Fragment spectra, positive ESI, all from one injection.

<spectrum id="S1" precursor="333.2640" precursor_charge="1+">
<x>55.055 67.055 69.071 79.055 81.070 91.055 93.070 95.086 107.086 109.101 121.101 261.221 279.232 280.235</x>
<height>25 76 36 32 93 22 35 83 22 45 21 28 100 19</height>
<ion>"C4H7+" "C5H7+" "C5H9+" "C6H7+" "C6H9+" "C7H7+" "C7H9+" "C7H11+" "C8H11+" "C8H13+" "C9H13+" "C18H29O+" "C18H31O2+" ""</ion>
</spectrum>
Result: Level 3: related to the [M+H]+ ion of 13,14-dihydro Prostaglandin F1-alpha, CCCCCC(O)CCC1C(O)CC(O)C1CCCCCCC(=O)O, with -C2H2 (-26.0157 Da). Likely C18H36O5, observed as [M+H]+. Likely change: C2H2 fewer. The scaffold is a hypothesis. Elutes at 156 s.

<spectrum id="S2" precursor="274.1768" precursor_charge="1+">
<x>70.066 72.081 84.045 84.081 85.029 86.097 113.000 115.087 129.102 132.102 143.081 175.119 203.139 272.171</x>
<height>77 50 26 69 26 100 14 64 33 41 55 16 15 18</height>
<ion>"C4H8N+" "C4H10N+" "C4H6NO+" "C5H10N+" "C4H5O2+" "C5H12N+" "" "C5H11N2O+" "C6H13N2O+" "C6H14NO2+" "C6H11N2O2+" "" "C9H19N2O3+" ""</ion>
</spectrum>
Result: C12H24N3O4+; most likely C12H23N3O4 as [M+H]+. No structure assigned. Estimated probability 0.95. Elutes at 98 s.
Candidates for C12H23N3O4 [M+H]+, with the chance of each: Ala-Ala-Ile, CCC(C)C(NC(=O)C(C)NC(=O)C(C)N)C(=O)O: 12%; Gly-Val-Val, CC(C)C(NC(=O)C(NC(=O)CN)C(C)C)C(=O)O: 12%; something else: 76%

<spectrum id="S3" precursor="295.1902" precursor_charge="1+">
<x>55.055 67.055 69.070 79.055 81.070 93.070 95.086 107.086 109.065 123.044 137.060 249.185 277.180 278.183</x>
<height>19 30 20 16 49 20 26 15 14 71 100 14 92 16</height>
<ion>"C4H7+" "C5H7+" "C5H9+" "C6H7+" "C6H9+" "C7H9+" "C7H11+" "C8H11+" "C7H9O+" "C7H7O2+" "C8H9O2+" "C16H25O2+" "C17H25O3+" ""</ion>
</spectrum>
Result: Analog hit: FA 18:2;O3 | [M+H-2H2O]+ | delta +1.9793 | +O -CH2. Ion formula C17H27O4+. The formula is firmer than the structure. Elutes at 165 s.

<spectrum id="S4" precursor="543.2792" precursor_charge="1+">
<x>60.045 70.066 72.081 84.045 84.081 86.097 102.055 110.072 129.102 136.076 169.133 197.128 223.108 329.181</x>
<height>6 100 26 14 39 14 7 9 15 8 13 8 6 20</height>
<ion>"C2H6NO+" "C4H8N+" "C4H10N+" "C4H6NO+" "C5H10N+" "C5H12N+" "C4H8NO2+" "C5H8N3+" "C6H13N2O+" "C8H10NO+" "C9H17N2O+" "C10H17N2O2+" "C11H15N2O3+" ""</ion>
</spectrum>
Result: C23H39N6O9+; most likely C23H38N6O9 as [M+H]+. No structure assigned. Likely class: Polypeptides. Estimated probability 0.96. Elutes at 85 s.
Candidates for C23H38N6O9 [M+H]+, with the chance of each: CC(C)C(N)C(=O)NC(CC(=O)O)C(=O)N1CCCC1C(=O)NC(C(=O)NC(CC(N)=O)C(=O)O)C(C)C (in silico): 15%; something else: 85%

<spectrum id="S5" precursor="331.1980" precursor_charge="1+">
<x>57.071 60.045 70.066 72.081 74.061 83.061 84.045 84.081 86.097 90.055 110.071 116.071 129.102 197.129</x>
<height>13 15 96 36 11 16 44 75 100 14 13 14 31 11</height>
<ion>"C4H9+" "C2H6NO+" "C4H8N+" "C4H10N+" "C3H8NO+" "C4H7N2+" "C4H6NO+" "C5H10N+" "C5H12N+" "C3H8NO2+" "C5H8N3+" "C5H10NO2+" "C6H13N2O+" "C10H17N2O2+"</ion>
</spectrum>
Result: C14H27N4O5+; most likely C14H26N4O5 as [M+H]+. No structure assigned. Estimated probability 0.95. Elutes at 57 s.
Candidates for C14H26N4O5 [M+H]+, with the chance of each: Leu-Gln-Ala, CC(C)CC(N)C(=O)NC(CCC(N)=O)C(=O)NC(C)C(=O)O: 16%; Ile-Gln-Ala, CCC(C)C(N)C(=O)NC(CCC(N)=O)C(=O)NC(C)C(=O)O: 6%; something else: 78%

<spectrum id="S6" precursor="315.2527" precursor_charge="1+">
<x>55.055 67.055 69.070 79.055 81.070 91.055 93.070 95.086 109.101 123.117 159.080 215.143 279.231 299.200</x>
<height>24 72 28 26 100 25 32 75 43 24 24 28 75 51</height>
<ion>"C4H7+" "C5H7+" "C5H9+" "C6H7+" "C6H9+" "C7H7+" "C7H9+" "C7H11+" "C8H13+" "C9H15+" "" "" "C18H31O2+" ""</ion>
</spectrum>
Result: C18H35O4+; most likely C18H34O4 as [M+H]+. No structure assigned. Likely class: Fatty Acyls. Estimated probability 0.92. Elutes at 167 s.

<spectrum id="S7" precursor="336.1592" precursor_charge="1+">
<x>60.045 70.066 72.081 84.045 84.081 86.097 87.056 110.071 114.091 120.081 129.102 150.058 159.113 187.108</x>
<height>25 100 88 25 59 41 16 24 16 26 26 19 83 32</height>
<ion>"C2H6NO+" "C4H8N+" "C4H10N+" "C4H6NO+" "C5H10N+" "C5H12N+" "C3H7N2O+" "C5H8N3+" "C6H12NO+" "C8H10N+" "C6H13N2O+" "C5H12NO2S+" "C7H15N2O2+" "C8H15N2O3+"</ion>
</spectrum>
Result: Tentative composition C13H26N3O5S+. Estimated probability 0.65. Elutes at 97 s.

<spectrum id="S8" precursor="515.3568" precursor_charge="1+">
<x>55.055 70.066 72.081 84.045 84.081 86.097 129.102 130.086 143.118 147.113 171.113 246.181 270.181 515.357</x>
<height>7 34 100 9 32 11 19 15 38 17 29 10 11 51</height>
<ion>"C4H7+" "C4H8N+" "C4H10N+" "C4H6NO+" "C5H10N+" "C5H12N+" "C6H13N2O+" "C6H12NO2+" "C7H15N2O+" "C6H15N2O2+" "C8H15N2O2+" "C11H24N3O3+" "C13H24N3O3+" "precursor"</ion>
</spectrum>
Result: C24H47N6O6+; most likely C24H46N6O6 as [M+H]+. No structure assigned. Likely class: Polypeptides. Estimated probability 1.00. Elutes at 92 s.
Candidates for C24H46N6O6 [M+H]+, with the chance of each: CC(N)C(=O)NC(C(=O)NC(C(=O)NC(C(=O)NC(CCCCN)C(=O)O)C(C)C)C(C)C)C(C)C (in silico): 18%; something else: 82%

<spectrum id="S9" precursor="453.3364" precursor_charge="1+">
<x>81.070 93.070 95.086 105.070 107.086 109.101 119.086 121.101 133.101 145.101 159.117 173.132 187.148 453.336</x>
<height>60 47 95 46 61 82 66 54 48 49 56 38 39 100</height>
<ion>"C6H9+" "C7H9+" "C7H11+" "C8H9+" "C8H11+" "C8H13+" "C9H11+" "C9H13+" "C10H13+" "C11H13+" "C12H15+" "C13H17+" "C14H19+" "precursor"</ion>
</spectrum>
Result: Composition C30H45O3+; not identified further. Likely class: Prenol lipids. Estimated probability 1.00. Elutes at 165 s.

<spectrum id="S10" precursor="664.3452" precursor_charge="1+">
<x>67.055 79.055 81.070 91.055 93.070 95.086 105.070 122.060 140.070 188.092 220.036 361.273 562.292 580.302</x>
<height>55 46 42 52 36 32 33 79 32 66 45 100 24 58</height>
<ion>"C5H7+" "C6H7+" "C6H9+" "C7H7+" "C7H9+" "C7H11+" "C8H9+" "C7H8NO+" "C7H10NO2+" "C8H14NO4+" "C7H11NO5P+" "C23H37O3+" "C30H45NO7P+" ""</ion>
</spectrum>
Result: C31H55NO12P+; most likely C31H54NO12P as [M+H]+. No structure assigned. Estimated probability 0.91. Elutes at 172 s.
Candidates for C31H54NO12P [M+H]+, with the chance of each: CCCCCC=CCC=CCC=CCC=CCCCC(=O)OC(CO)COP(=O)(O)OCCNCC1(O)OCC(O)C(O)C1O (in silico): 14%; CCCCCC=CCC=CCC=CCC=CCCCC(=O)OCC(O)COP(=O)(O)OCCNCC1(O)OCC(O)C(O)C1O (in silico): 8%; something else: 78%

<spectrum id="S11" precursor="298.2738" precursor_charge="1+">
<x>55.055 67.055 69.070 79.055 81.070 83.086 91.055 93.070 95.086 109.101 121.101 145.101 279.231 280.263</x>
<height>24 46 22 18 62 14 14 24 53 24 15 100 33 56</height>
<ion>"C4H7+" "C5H7+" "C5H9+" "C6H7+" "C6H9+" "C6H11+" "C7H7+" "C7H9+" "C7H11+" "C8H13+" "C9H13+" "C11H13+" "" ""</ion>
</spectrum>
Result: Composition C18H36NO2+; not identified further. Estimated probability 1.00. Elutes at 167 s.

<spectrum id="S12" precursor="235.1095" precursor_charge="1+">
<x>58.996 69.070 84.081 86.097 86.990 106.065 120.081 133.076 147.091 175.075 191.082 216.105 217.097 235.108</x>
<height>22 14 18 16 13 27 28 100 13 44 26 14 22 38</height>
<ion>"" "C5H9+" "C5H10N+" "" "" "C7H8N+" "C8H10N+" "C8H9N2+" "C9H11N2+" "C11H11O2+" "C10H11N2O2+" "" "C12H13N2O2+" "precursor"</ion>
</spectrum>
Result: Composition C12H15N2O3+; not identified further. Estimated probability 0.91. Elutes at 142 s.

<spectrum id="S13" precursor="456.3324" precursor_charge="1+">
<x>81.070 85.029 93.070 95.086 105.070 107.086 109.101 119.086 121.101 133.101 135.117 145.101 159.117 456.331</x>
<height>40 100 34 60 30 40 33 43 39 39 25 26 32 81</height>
<ion>"C6H9+" "C4H5O2+" "C7H9+" "C7H11+" "C8H9+" "C8H11+" "C8H13+" "C9H11+" "C9H13+" "C10H13+" "C10H15+" "C11H13+" "C12H15+" "precursor"</ion>
</spectrum>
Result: Lipid: CAR 18:2;O2 (C25H45NO6, [M+H]+). Elutes at 163 s.

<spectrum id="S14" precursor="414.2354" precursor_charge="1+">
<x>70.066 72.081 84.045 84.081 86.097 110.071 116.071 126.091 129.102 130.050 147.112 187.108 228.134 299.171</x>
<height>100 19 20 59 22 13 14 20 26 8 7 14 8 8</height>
<ion>"C4H8N+" "C4H10N+" "C4H6NO+" "C5H10N+" "C5H12N+" "C5H8N3+" "C5H10NO2+" "C7H12NO+" "C6H13N2O+" "C5H8NO3+" "C6H15N2O2+" "C8H15N2O3+" "C10H18N3O3+" "C13H23N4O4+"</ion>
</spectrum>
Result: C18H32N5O6+; most likely C18H31N5O6 as [M+H]+. No structure assigned. Estimated probability 0.91. Elutes at 83 s.

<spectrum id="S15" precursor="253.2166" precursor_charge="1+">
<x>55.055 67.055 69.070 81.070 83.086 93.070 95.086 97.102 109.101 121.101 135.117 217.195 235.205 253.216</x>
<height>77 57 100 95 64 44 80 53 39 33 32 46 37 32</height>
<ion>"C4H7+" "C5H7+" "C5H9+" "C6H9+" "C6H11+" "C7H9+" "C7H11+" "C7H13+" "C8H13+" "C9H13+" "C10H15+" "C16H25+" "C16H27O+" "precursor"</ion>
</spectrum>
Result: Composition C16H29O2+; not identified further. Likely class: Fatty Acyls. Estimated probability 1.00. Elutes at 158 s.

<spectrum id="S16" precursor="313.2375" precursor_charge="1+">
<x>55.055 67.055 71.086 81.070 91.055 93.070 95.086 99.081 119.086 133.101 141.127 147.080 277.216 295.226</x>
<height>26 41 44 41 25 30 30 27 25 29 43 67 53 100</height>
<ion>"C4H7+" "C5H7+" "C5H11+" "C6H9+" "C7H7+" "C7H9+" "C7H11+" "C6H11O+" "C9H11+" "C10H13+" "C9H17O+" "" "C18H29O2+" "C18H31O3+"</ion>
</spectrum>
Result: Level 3: related to FA 18:3;O, with +H2O (+18.0106 Da). That gives C18H33O4+. The formula is firmer than the structure. Elutes at 163 s.

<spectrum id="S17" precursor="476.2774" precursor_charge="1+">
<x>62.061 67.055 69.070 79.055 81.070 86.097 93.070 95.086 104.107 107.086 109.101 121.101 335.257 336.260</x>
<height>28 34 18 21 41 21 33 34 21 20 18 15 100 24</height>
<ion>"C2H8NO+" "C5H7+" "C5H9+" "C6H7+" "C6H9+" "C5H12N+" "C7H9+" "C7H11+" "C5H14NO+" "C8H11+" "C8H13+" "C9H13+" "C21H35O3+" ""</ion>
</spectrum>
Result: Composition C23H43NO7P+; not identified further. Likely class: Glycerophospholipids. Estimated probability 1.00. Elutes at 170 s.

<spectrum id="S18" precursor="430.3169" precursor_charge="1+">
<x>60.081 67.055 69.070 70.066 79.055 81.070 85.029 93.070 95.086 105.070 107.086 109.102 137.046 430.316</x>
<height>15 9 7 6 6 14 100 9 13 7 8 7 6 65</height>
<ion>"C3H10N+" "C5H7+" "C5H9+" "C4H8N+" "C6H7+" "C6H9+" "C4H5O2+" "C7H9+" "C7H11+" "C8H9+" "C8H11+" "C8H13+" "" "precursor"</ion>
</spectrum>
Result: Lipid: CAR 16:1;O2 (C23H43NO6, [M+H]+). Elutes at 160 s.

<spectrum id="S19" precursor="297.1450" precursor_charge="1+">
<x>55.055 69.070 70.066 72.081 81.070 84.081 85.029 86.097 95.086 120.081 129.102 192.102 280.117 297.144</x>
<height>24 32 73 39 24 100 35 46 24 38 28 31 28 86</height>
<ion>"C4H7+" "C5H9+" "C4H8N+" "C4H10N+" "C6H9+" "C5H10N+" "C4H5O2+" "C5H12N+" "C7H11+" "C8H10N+" "C6H13N2O+" "C11H14NO2+" "C14H18NO5+" "precursor"</ion>
</spectrum>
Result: Tentative composition C14H21N2O5+. Estimated probability 0.89. Elutes at 56 s.

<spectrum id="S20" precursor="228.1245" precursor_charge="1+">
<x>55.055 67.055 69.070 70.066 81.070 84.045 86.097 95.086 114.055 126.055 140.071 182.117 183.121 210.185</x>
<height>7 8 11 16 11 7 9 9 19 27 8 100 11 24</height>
<ion>"C4H7+" "C5H7+" "C5H9+" "C4H8N+" "C6H9+" "C4H6NO+" "C5H12N+" "C7H11+" "C5H8NO2+" "C6H8NO2+" "C7H10NO2+" "C10H16NO2+" "" ""</ion>
</spectrum>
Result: C11H18NO4+; most likely C11H17NO4 as [M+H]+. No structure assigned. Likely class: Carboxylic acids and derivatives. Estimated probability 0.91. Elutes at 148 s.
Candidates for C11H17NO4 [M+H]+, with the chance of each: CCC(C)C(C(=O)O)N1C(=O)CC(C)C1=O: 20%; something else: 80%

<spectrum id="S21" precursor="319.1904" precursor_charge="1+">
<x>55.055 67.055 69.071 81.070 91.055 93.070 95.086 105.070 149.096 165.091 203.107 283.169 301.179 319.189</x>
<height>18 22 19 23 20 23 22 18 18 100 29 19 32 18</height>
<ion>"C4H7+" "C5H7+" "C5H9+" "C6H9+" "C7H7+" "C7H9+" "C7H11+" "C8H9+" "C10H13O+" "C10H13O2+" "C13H15O2+" "" "C19H25O3+" "precursor"</ion>
</spectrum>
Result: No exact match. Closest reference: FA 18:4;O ([M+H-H2O]+ 275.2006), shifted by +43.9898 (+CO2). That gives C19H27O4+. The formula is firmer than the structure. Elutes at 164 s.

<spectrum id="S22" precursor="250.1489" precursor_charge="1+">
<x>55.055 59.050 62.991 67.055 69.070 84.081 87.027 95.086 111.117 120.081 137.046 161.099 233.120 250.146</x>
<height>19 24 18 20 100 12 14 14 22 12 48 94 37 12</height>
<ion>"C4H7+" "C3H7O+" "CH3OS+" "C5H7+" "C5H9+" "C5H10N+" "C4H7S+" "C7H11+" "C8H15+" "C8H10N+" "" "C8H17OS+" "C11H21O3S+" "precursor"</ion>
</spectrum>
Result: C11H24NO3S+; most likely C11H23NO3S as [M+H]+. No structure assigned. Likely class: Carboxylic acids and derivatives. Estimated probability 0.91. Elutes at 143 s.
Candidates for C11H23NO3S [M+H]+, with the chance of each: 2-amino-3-(8-hydroxyoctylsulfanyl)propanoic acid, NC(CSCCCCCCCCO)C(=O)O: 12%; CCCCCC(O)CCSCC(N)C(=O)O (in silico): 5%; CCCCCCC(O)CSCC(N)C(=O)O (in silico): 3%; something else: 80%

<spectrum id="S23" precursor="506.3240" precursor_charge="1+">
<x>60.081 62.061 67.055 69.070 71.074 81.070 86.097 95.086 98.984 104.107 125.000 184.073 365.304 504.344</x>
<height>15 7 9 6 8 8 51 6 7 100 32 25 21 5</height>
<ion>"C3H10N+" "C2H8NO+" "C5H7+" "C5H9+" "" "C6H9+" "C5H12N+" "C7H11+" "H4O4P+" "C5H14NO+" "C2H6O4P+" "C5H15NO4P+" "C23H41O3+" ""</ion>
</spectrum>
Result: Composition C25H49NO7P+; not identified further. Likely class: Glycerophospholipids. Estimated probability 1.00. Elutes at 179 s.

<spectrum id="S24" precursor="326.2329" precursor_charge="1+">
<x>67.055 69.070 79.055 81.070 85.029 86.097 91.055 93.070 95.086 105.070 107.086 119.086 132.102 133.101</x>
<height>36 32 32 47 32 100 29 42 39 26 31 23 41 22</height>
<ion>"C5H7+" "C5H9+" "C6H7+" "C6H9+" "C4H5O2+" "C5H12N+" "C7H7+" "C7H9+" "C7H11+" "C8H9+" "C8H11+" "C9H11+" "C6H14NO2+" "C10H13+"</ion>
</spectrum>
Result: Composition C18H32NO4+; not identified further. Likely class: Carboxylic acids and derivatives. Estimated probability 1.00. Elutes at 161 s.
Candidates for C18H31NO4 [M+H]+, with the chance of each: N-<9,10-dihydrojasmonoyl>-(S)-isoleucine, CCCCCC1C(=O)CCC1CC(=O)NC(C(=O)O)C(C)CC: 21%; something else: 79%

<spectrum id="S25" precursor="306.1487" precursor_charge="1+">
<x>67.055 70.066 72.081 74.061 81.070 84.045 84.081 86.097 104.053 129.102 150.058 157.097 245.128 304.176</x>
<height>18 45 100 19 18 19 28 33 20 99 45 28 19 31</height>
<ion>"C5H7+" "C4H8N+" "C4H10N+" "C3H8NO+" "C6H9+" "C4H6NO+" "C5H10N+" "C5H12N+" "C4H10NS+" "C6H13N2O+" "C5H12NO2S+" "C7H13N2O2+" "" ""</ion>
</spectrum>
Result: C12H24N3O4S+; most likely C12H23N3O4S as [M+H]+. No structure assigned. Likely class: Carboxylic acids and derivatives. Estimated probability 0.96. Elutes at 100 s.
Candidates for C12H23N3O4S [M+H]+, with the chance of each: Gly-Val-Met, CSCCC(NC(=O)C(NC(=O)CN)C(C)C)C(=O)O: 18%; something else: 82%

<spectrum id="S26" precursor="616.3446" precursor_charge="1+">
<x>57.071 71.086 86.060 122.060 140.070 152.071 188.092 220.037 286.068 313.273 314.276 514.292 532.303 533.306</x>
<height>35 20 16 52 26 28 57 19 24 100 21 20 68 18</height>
<ion>"C4H9+" "C5H11+" "C4H8NO+" "C7H8NO+" "C7H10NO2+" "C8H10NO2+" "C8H14NO4+" "C7H11NO5P+" "C8H17NO8P+" "C19H37O3+" "" "" "C26H47NO8P+" ""</ion>
</spectrum>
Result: C27H55NO12P+; most likely C27H54NO12P as [M+H]+. No structure assigned. Likely class: Glycerophospholipids. Estimated probability 0.92. Elutes at 173 s.
Candidates for C27H54NO12P [M+H]+, with the chance of each: CCCCCCCCCCCCCCCC(=O)OCC(O)COP(=O)(O)OCCNCC1(O)OCC(O)C(O)C1O: 24%; CCCCCCCCCCCCCCCC(=O)OC(CO)COP(=O)(O)OCCNCC1(O)OCC(O)C(O)C1O: 9%; something else: 67%

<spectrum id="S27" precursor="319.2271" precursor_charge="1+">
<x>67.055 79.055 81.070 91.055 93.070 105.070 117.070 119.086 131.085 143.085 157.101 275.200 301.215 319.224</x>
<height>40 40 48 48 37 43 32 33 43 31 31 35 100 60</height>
<ion>"C5H7+" "C6H7+" "C6H9+" "C7H7+" "C7H9+" "C8H9+" "C9H9+" "C9H11+" "C10H11+" "C11H11+" "C12H13+" "C18H27O2+" "C20H29O2+" ""</ion>
</spectrum>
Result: [M+H-H2O]+ of PGB1 (C20H32O4); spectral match. CCCCCC(O)C=CC1=C(CCCCCCC(=O)O)C(=O)CC1. Belongs to Fatty Acyls. Elutes at 157 s.

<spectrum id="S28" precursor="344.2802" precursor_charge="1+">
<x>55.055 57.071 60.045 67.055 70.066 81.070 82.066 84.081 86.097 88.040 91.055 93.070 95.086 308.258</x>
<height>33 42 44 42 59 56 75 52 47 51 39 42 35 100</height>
<ion>"C4H7+" "C4H9+" "" "C5H7+" "" "C6H9+" "" "" "" "" "C7H7+" "C7H9+" "C7H11+" "C19H34NO2+"</ion>
</spectrum>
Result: Tentative composition C19H38NO4+. Estimated probability 0.78. Elutes at 150 s.

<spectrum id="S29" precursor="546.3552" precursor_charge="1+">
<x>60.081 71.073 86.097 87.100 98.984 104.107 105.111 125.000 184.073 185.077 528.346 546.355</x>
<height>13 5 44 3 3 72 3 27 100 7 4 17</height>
<ion>"C3H10N+" "" "C5H12N+" "" "" "C5H14NO+" "" "C2H6O4P+" "C5H15NO4P+" "" "" "precursor"</ion>
</spectrum>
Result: lysophosphatidylcholine; LPC 20:3; C28H52NO7P; [M+H]+. The chain is known only by its carbons and double bonds. Elutes at 176 s.

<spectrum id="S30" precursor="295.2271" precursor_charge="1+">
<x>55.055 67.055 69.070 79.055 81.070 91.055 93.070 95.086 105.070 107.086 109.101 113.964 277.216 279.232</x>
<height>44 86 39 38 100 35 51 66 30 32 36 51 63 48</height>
<ion>"C4H7+" "C5H7+" "C5H9+" "C6H7+" "C6H9+" "C7H7+" "C7H9+" "C7H11+" "C8H9+" "C8H11+" "C8H13+" "" "C18H29O2+" ""</ion>
</spectrum>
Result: Composition C18H31O3+; not identified further. Estimated probability 1.00. Elutes at 158 s.

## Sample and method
Organism or sample type: Mus musculus
MS platform: Q Exactive Plus
Intestine segment position: A
Health: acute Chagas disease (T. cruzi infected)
Treatment: benznidazole
Material: large intestine tissue
Time: 10 days of treatment
Project: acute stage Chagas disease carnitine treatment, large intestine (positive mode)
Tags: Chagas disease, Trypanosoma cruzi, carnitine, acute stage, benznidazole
